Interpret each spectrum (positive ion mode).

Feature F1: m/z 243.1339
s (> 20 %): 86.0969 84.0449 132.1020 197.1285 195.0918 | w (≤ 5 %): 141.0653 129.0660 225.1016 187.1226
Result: Composition C11H19N2O4+; not identified further. (p = 1.00). Observed at 1.6 min.
Fragment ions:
84.0449 = C4H6NO+ (C7H13NO3 lost)
86.0969 = C5H12N+ (C6H7NO4 lost)
132.1020 = C6H14NO2+ (C5H5NO2 lost)
141.0653 = C6H9N2O2+ (C5H10O2 lost)
197.1285 = C10H17N2O2+ (CH2O2 lost)

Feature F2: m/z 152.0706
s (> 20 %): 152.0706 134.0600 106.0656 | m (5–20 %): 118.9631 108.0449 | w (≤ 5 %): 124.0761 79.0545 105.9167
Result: C8H10NO2+; most likely C8H9NO2 as [M+H]+. No structure assigned. (p = 0.80). Observed at 1.6 min.
Fragment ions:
79.0545 = C6H7+ (C2H3NO2 lost)
106.0656 = C7H8N+ (CH2O2 lost)
108.0449 = C6H6NO+ (C2H4O lost)
124.0761 = C7H10NO+ (CO lost)
134.0600 = C8H8NO+ (H2O lost)
152.0706 = C8H10NO2+ (precursor)

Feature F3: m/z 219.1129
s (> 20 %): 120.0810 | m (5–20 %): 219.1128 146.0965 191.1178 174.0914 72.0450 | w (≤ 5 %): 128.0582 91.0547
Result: Composition C12H15N2O2+; not identified further. Class: Carboxylic acids and derivatives. (p = 1.00). Observed at 1.6 min.
Fragment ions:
72.0450 = C3H6NO+ (C9H9NO lost)
120.0810 = C8H10N+ (C4H5NO2 lost)
146.0965 = C10H12N+ (C2H3NO2 lost)
174.0914 = C11H12NO+ (CH3NO lost)
191.1178 = C11H15N2O+ (CO lost)
219.1128 = C12H15N2O2+ (precursor)

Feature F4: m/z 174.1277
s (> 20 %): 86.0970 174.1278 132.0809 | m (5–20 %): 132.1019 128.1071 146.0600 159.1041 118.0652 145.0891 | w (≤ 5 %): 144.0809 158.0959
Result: Composition C12H16N+; not identified further. (p = 1.00). Observed at 1.6 min.
Fragment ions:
86.0970 = C5H12N+ (C7H4 lost)
118.0652 = C8H8N+ (C4H8 lost)
132.0809 = C9H10N+ (C3H6 lost)
174.1278 = C12H16N+ (precursor)

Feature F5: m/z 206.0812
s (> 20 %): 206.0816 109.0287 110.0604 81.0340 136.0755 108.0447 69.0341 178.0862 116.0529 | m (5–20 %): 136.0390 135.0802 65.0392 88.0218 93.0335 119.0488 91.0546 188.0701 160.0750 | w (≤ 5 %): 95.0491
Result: Composition C11H12NO3+; not identified further. (p = 0.98). Observed at 1.7 min.
Fragment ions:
65.0392 = C5H5+ (C6H7NO3 lost)
69.0341 = C4H5O+ (C7H7NO2 lost)
81.0340 = C5H5O+ (C6H7NO2 lost)
91.0546 = C7H7+ (C4H5NO3 lost)
93.0335 = C6H5O+ (C5H7NO2 lost)
95.0491 = C6H7O+ (C5H5NO2 lost)
108.0447 = C6H6NO+ (C5H6O2 lost)
109.0287 = C6H5O2+ (C5H7NO lost)
110.0604 = C6H8NO+ (C5H4O2 lost)
119.0488 = C8H7O+ (C3H5NO2 lost)
135.0802 = C9H11O+ (C2HNO2 lost)
136.0390 = C7H6NO2+ (C4H6O lost)
136.0755 = C8H10NO+ (C3H2O2 lost)
178.0862 = C10H12NO2+ (CO lost)
188.0701 = C11H10NO2+ (H2O lost)
206.0816 = C11H12NO3+ (precursor)
Chance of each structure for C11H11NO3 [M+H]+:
16% 1-(4-hydroxyphenyl)-3-methylpyrrolidine-2,5-dione, CC1CC(=O)N(c2ccc(O)cc2)C1=O
3% 1-(4-hydroxyphenyl)piperidine-2,6-dione, O=C1CCCC(=O)N1c1ccc(O)cc1
81% something else

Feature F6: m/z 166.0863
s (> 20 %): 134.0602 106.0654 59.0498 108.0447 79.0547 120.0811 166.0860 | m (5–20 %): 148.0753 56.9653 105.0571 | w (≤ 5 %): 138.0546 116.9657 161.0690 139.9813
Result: Composition C9H12NO2+; not identified further. (p = 1.00). Observed at 1.7 min.
Fragment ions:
59.0498 = C3H7O+ (C6H5NO lost)
79.0547 = C6H7+ (C3H5NO2 lost)
106.0654 = C7H8N+ (C2H4O2 lost)
108.0447 = C6H6NO+ (C3H6O lost)
120.0811 = C8H10N+ (CH2O2 lost)
134.0602 = C8H8NO+ (CH4O lost)
138.0546 = C7H8NO2+ (C2H4 lost)
148.0753 = C9H10NO+ (H2O lost)
166.0860 = C9H12NO2+ (precursor)
Chance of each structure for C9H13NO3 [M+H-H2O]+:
10% COCCn1c(C=O)ccc1CO (in silico)
90% something else

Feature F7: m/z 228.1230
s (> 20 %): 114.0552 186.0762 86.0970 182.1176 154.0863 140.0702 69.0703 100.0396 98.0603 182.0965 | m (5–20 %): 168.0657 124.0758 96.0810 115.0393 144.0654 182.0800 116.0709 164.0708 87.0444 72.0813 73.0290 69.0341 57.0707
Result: Composition C11H18NO4+; not identified further. (p = 1.00). Observed at 1.7 min.
Fragment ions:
57.0707 = C4H9+ (C7H9NO4 lost)
69.0341 = C4H5O+ (C7H13NO3 lost)
69.0703 = C5H9+ (C6H9NO4 lost)
72.0813 = C4H10N+ (C7H8O4 lost)
73.0290 = C3H5O2+ (C8H13NO2 lost)
86.0970 = C5H12N+ (C6H6O4 lost)
87.0444 = C4H7O2+ (C7H11NO2 lost)
96.0810 = C6H10N+ (C5H8O4 lost)
98.0603 = C5H8NO+ (C6H10O3 lost)
100.0396 = C4H6NO2+ (C7H12O2 lost)
114.0552 = C5H8NO2+ (C6H10O2 lost)
115.0393 = C5H7O3+ (C6H11NO lost)
116.0709 = C5H10NO2+ (C6H8O2 lost)
124.0758 = C7H10NO+ (C4H8O3 lost)
140.0702 = C7H10NO2+ (C4H8O2 lost)
144.0654 = C6H10NO3+ (C5H8O lost)
154.0863 = C8H12NO2+ (C3H6O2 lost)
164.0708 = C9H10NO2+ (C2H8O2 lost)
168.0657 = C8H10NO3+ (C3H8O lost)
182.1176 = C10H16NO2+ (CH2O2 lost)
186.0762 = C8H12NO4+ (C3H6 lost)

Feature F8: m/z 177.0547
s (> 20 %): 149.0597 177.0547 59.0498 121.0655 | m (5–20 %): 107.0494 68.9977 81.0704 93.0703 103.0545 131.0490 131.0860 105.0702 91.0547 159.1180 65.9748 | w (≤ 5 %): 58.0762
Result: Composition C10H9O3+; not identified further. (p = 1.00). Observed at 1.7 min.
Fragment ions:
68.9977 = C3HO2+ (C7H8O lost)
91.0547 = C7H7+ (C3H2O3 lost)
93.0703 = C7H9+ (C3O3 lost)
103.0545 = C8H7+ (C2H2O3 lost)
105.0702 = C8H9+ (C2O3 lost)
107.0494 = C7H7O+ (C3H2O2 lost)
121.0655 = C8H9O+ (C2O2 lost)
131.0490 = C9H7O+ (CH2O2 lost)
149.0597 = C9H9O2+ (CO lost)
177.0547 = C10H9O3+ (precursor)

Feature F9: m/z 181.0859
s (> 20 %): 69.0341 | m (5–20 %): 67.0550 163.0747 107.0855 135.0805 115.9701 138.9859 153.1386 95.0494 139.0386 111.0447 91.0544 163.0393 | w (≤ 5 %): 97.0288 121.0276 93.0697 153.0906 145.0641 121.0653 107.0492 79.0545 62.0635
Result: Composition C10H13O3+; not identified further. (p = 1.00). Observed at 1.7 min.
Fragment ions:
67.0550 = C5H7+ (C5H6O3 lost)
69.0341 = C4H5O+ (C6H8O2 lost)
91.0544 = C7H7+ (C3H6O3 lost)
93.0697 = C7H9+ (C3H4O3 lost)
95.0494 = C6H7O+ (C4H6O2 lost)
97.0288 = C5H5O2+ (C5H8O lost)
107.0492 = C7H7O+ (C3H6O2 lost)
107.0855 = C8H11+ (C2H2O3 lost)
111.0447 = C6H7O2+ (C4H6O lost)
121.0276 = C7H5O2+ (C3H8O lost)
121.0653 = C8H9O+ (C2H4O2 lost)
135.0805 = C9H11O+ (CH2O2 lost)
139.0386 = C7H7O3+ (C3H6 lost)
145.0641 = C10H9O+ (2 H2O lost)
153.0906 = C9H13O2+ (CO lost)
163.0747 = C10H11O2+ (H2O lost)

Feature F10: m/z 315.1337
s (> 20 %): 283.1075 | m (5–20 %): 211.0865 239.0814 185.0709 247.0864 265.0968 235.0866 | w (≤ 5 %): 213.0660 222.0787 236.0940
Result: C17H19N2O4+; most likely C17H18N2O4 as [M+H]+. No structure assigned. (p = 0.99). Observed at 1.7 min.
Fragment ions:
185.0709 = C11H9N2O+ (C6H10O3 lost)
211.0865 = C13H11N2O+ (C4H8O3 lost)
213.0660 = C12H9N2O2+ (C5H10O2 lost)
235.0866 = C15H11N2O+ (C2H8O3 lost)
239.0814 = C14H11N2O2+ (C3H8O2 lost)
247.0864 = C16H11N2O+ (CH8O3 lost)
265.0968 = C16H13N2O2+ (CH6O2 lost)
283.1075 = C16H15N2O3+ (CH4O lost)
Chance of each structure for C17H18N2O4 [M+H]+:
18% COC(CC(=O)c1nccc2c1[nH]c1ccccc12)C(O)CO (in silico)
82% something else

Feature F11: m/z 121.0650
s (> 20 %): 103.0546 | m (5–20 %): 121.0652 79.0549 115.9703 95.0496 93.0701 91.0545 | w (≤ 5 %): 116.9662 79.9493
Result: Composition C8H9O+; not identified further. (p = 1.00) May be an in-source fragment of F8. Observed at 1.8 min.
Fragment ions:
79.0549 = C6H7+ (C2H2O lost)
91.0545 = C7H7+ (CH2O lost)
93.0701 = C7H9+ (CO lost)
95.0496 = C6H7O+ (C2H2 lost)
103.0546 = C8H7+ (H2O lost)
121.0652 = C8H9O+ (precursor)

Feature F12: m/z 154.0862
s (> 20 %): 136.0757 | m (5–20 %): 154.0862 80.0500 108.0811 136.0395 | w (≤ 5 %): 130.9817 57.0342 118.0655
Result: Composition C8H12NO2+; not identified further. (p = 1.00). Observed at 1.8 min.
Fragment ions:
80.0500 = C5H6N+ (C3H6O2 lost)
108.0811 = C7H10N+ (CH2O2 lost)
136.0757 = C8H10NO+ (H2O lost)
154.0862 = C8H12NO2+ (precursor)

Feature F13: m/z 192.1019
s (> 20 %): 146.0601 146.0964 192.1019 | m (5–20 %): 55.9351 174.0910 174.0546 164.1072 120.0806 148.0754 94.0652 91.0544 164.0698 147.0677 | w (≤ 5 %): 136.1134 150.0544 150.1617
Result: Composition C11H14NO2+; not identified further. (p = 0.98). Observed at 1.8 min.
Fragment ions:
91.0544 = C7H7+ (C4H7NO2 lost)
94.0652 = C6H8N+ (C5H6O2 lost)
120.0806 = C8H10N+ (C3H4O2 lost)
146.0601 = C9H8NO+ (C2H6O lost)
146.0964 = C10H12N+ (CH2O2 lost)
148.0754 = C9H10NO+ (C2H4O lost)
164.1072 = C10H14NO+ (CO lost)
174.0910 = C11H12NO+ (H2O lost)
192.1019 = C11H14NO2+ (precursor)

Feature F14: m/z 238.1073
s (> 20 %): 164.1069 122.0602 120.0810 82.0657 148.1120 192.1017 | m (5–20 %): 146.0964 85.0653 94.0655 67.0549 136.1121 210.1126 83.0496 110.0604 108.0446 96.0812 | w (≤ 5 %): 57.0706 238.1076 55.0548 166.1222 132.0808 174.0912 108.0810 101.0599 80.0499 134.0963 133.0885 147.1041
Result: C12H16NO4+; most likely C12H15NO4 as [M+H]+. No structure assigned. (p = 0.77). Observed at 1.8 min.
Fragment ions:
55.0548 = C4H7+ (C8H9NO4 lost)
57.0706 = C4H9+ (C8H7NO4 lost)
67.0549 = C5H7+ (C7H9NO4 lost)
82.0657 = C5H8N+ (C7H8O4 lost)
83.0496 = C5H7O+ (C7H9NO3 lost)
85.0653 = C5H9O+ (C7H7NO3 lost)
94.0655 = C6H8N+ (C6H8O4 lost)
96.0812 = C6H10N+ (C6H6O4 lost)
108.0446 = C6H6NO+ (C6H10O3 lost)
110.0604 = C6H8NO+ (C6H8O3 lost)
120.0810 = C8H10N+ (C4H6O4 lost)
122.0602 = C7H8NO+ (C5H8O3 lost)
136.1121 = C9H14N+ (C3H2O4 lost)
146.0964 = C10H12N+ (C2H4O4 lost)
148.1120 = C10H14N+ (C2H2O4 lost)
164.1069 = C10H14NO+ (C2H2O3 lost)
166.1222 = C10H16NO+ (C2O3 lost)
192.1017 = C11H14NO2+ (CH2O2 lost)
210.1126 = C11H16NO3+ (CO lost)
238.1076 = C12H16NO4+ (precursor)

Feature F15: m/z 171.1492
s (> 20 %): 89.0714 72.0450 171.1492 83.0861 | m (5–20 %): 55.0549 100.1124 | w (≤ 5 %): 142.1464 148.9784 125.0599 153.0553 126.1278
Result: C9H19N2O+; most likely C9H18N2O as [M+H]+. No structure assigned. (p = 0.90). Observed at 1.8 min.
Fragment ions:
55.0549 = C4H7+ (C5H12N2O lost)
72.0450 = C3H6NO+ (C6H13N lost)
83.0861 = C6H11+ (C3H8N2O lost)
89.0714 = C3H9N2O+ (C6H10 lost)
100.1124 = C6H14N+ (C3H5NO lost)
171.1492 = C9H19N2O+ (precursor)
Chance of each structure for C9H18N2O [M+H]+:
28% 3-Cyclohexyl-1,1-dimethylurea, CN(C)C(=O)NC1CCCCC1
72% something else

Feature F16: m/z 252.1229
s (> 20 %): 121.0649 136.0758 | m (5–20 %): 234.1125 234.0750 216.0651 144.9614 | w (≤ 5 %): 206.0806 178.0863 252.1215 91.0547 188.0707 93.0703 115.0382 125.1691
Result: C13H18NO4+; most likely C13H17NO4 as [M+H]+. No structure assigned. (p = 0.96). Observed at 1.8 min.
Fragment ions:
121.0649 = C8H9O+ (C5H9NO3 lost)
136.0758 = C8H10NO+ (C5H8O3 lost)
206.0806 = C11H12NO3+ (C2H6O lost)
234.1125 = C13H16NO3+ (H2O lost)
252.1215 = C13H18NO4+ (precursor)
Chance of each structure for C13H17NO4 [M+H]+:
20% 5-[2-(4-hydroxyphenyl)ethylamino]-5-oxopentanoic acid, O=C(O)CCCC(=O)NCCc1ccc(O)cc1 (in silico)
80% something else

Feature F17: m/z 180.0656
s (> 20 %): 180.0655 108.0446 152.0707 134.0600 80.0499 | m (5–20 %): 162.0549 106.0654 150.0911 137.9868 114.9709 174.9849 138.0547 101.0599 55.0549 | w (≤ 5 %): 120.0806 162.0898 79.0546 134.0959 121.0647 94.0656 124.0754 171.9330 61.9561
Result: Composition C9H10NO3+; not identified further. (p = 1.00). Observed at 1.9 min.
Fragment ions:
55.0549 = C4H7+ (C5H3NO3 lost)
79.0546 = C6H7+ (C3H3NO3 lost)
80.0499 = C5H6N+ (C4H4O3 lost)
94.0656 = C6H8N+ (C3H2O3 lost)
106.0654 = C7H8N+ (C2H2O3 lost)
108.0446 = C6H6NO+ (C3H4O2 lost)
121.0647 = C8H9O+ (CHNO2 lost)
124.0754 = C7H10NO+ (C2O2 lost)
134.0600 = C8H8NO+ (CH2O2 lost)
138.0547 = C7H8NO2+ (C2H2O lost)
152.0707 = C8H10NO2+ (CO lost)
162.0549 = C9H8NO2+ (H2O lost)
180.0655 = C9H10NO3+ (precursor)
Chance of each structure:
4% alapyridaine, CC(C(=O)[O-])[n+]1cc(O)ccc1CO as [M+H-H2O]+
4% 2-[2-formyl-5-(hydroxymethyl)pyrrol-1-yl]propanoic acid, CC(C(=O)O)n1c(C=O)ccc1CO as [M+H-H2O]+ (in silico)
3% CC1C(=O)OCc2ccc(C=O)n21 as [M+H]+
89% something else

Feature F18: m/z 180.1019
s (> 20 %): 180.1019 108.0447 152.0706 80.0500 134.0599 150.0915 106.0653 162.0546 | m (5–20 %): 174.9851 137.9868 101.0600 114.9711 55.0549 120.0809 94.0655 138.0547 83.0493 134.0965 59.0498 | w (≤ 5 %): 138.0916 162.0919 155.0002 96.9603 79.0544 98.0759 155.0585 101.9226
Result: Composition C10H14NO2+; not identified further. (p = 0.99). Observed at 1.9 min.
Fragment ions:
55.0549 = C4H7+ (C6H7NO2 lost)
59.0498 = C3H7O+ (C7H7NO lost)
79.0544 = C6H7+ (C4H7NO2 lost)
80.0500 = C5H6N+ (C5H8O2 lost)
83.0493 = C5H7O+ (C5H7NO lost)
94.0655 = C6H8N+ (C4H6O2 lost)
101.0600 = C5H9O2+ (C5H5N lost)
106.0653 = C7H8N+ (C3H6O2 lost)
108.0447 = C6H6NO+ (C4H8O lost)
120.0809 = C8H10N+ (C2H4O2 lost)
134.0599 = C8H8NO+ (C2H6O lost)
134.0965 = C9H12N+ (CH2O2 lost)
138.0547 = C7H8NO2+ (C3H6 lost)
138.0916 = C8H12NO+ (C2H2O lost)
150.0915 = C9H12NO+ (CH2O lost)
152.0706 = C8H10NO2+ (C2H4 lost)
162.0919 = C10H12NO+ (H2O lost)
180.1019 = C10H14NO2+ (precursor)

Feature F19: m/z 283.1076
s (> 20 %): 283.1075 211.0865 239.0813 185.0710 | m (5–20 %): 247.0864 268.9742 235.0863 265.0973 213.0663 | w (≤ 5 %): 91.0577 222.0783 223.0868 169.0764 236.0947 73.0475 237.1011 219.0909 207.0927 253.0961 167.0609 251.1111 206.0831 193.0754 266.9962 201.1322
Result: Composition C16H15N2O3+; not identified further. (p = 1.00). Observed at 2.0 min.
Fragment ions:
169.0764 = C11H9N2+ (C5H6O3 lost)
185.0710 = C11H9N2O+ (C5H6O2 lost)
211.0865 = C13H11N2O+ (C3H4O2 lost)
213.0663 = C12H9N2O2+ (C4H6O lost)
223.0868 = C14H11N2O+ (C2H4O2 lost)
235.0863 = C15H11N2O+ (CH4O2 lost)
239.0813 = C14H11N2O2+ (C2H4O lost)
247.0864 = C16H11N2O+ (2 H2O lost)
265.0973 = C16H13N2O2+ (H2O lost)
283.1075 = C16H15N2O3+ (precursor)

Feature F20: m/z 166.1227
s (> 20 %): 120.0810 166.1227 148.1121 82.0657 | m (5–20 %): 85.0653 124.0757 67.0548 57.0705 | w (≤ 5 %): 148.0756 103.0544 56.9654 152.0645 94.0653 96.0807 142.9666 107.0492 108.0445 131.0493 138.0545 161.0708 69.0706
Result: Composition C10H16NO+; not identified further. (p = 1.00). Observed at 2.0 min.
Fragment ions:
57.0705 = C4H9+ (C6H7NO lost)
67.0548 = C5H7+ (C5H9NO lost)
82.0657 = C5H8N+ (C5H8O lost)
85.0653 = C5H9O+ (C5H7N lost)
103.0544 = C8H7+ (C2H9NO lost)
120.0810 = C8H10N+ (C2H6O lost)
124.0757 = C7H10NO+ (C3H6 lost)
148.1121 = C10H14N+ (H2O lost)
166.1227 = C10H16NO+ (precursor)

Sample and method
The study covers: Botrytis cinerea, Bacillus subtilis
Mass spectrometer: Q Exactive HF
Study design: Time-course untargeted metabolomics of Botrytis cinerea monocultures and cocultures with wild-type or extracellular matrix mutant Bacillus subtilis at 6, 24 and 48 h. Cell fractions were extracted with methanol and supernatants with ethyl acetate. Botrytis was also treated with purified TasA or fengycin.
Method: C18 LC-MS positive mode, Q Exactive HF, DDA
Study: Botrytis-Bacillus - Interaction
